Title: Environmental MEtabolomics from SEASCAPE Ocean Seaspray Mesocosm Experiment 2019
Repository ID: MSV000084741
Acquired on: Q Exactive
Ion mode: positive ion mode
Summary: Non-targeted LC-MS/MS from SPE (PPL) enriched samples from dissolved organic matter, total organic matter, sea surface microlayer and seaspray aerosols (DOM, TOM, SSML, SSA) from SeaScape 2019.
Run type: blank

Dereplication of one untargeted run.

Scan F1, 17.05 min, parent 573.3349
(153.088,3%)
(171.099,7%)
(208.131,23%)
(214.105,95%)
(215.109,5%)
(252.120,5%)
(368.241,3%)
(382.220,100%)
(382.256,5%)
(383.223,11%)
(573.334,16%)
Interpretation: Unknown.

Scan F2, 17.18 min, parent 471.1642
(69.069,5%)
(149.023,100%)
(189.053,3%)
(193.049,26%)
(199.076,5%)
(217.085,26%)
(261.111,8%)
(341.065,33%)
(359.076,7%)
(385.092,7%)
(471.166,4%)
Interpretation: Not annotated.

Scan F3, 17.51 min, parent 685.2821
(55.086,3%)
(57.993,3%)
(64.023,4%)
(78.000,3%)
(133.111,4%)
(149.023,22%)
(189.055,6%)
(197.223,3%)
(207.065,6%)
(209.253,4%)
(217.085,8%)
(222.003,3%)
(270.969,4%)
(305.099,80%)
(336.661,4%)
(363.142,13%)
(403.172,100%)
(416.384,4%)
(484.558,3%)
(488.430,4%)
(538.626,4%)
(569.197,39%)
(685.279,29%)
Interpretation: C34H46NaO13+; most likely C34H46O13 as [M+Na]+. No structure assigned. Confidence 0.92.

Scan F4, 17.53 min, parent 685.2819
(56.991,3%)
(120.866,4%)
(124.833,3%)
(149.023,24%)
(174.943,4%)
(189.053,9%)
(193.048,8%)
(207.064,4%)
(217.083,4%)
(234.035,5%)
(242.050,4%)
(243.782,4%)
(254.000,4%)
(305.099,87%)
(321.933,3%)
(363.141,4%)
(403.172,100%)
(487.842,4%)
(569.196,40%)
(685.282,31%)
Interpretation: C34H46NaO13+; most likely C34H46O13 as [M+Na]+. No structure assigned. Confidence 0.93.

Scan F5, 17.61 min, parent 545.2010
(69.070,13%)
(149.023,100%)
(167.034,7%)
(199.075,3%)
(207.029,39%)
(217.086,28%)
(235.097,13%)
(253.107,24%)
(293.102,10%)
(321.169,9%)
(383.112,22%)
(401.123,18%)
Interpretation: Tentative composition C28H33O11+. Confidence 0.51.
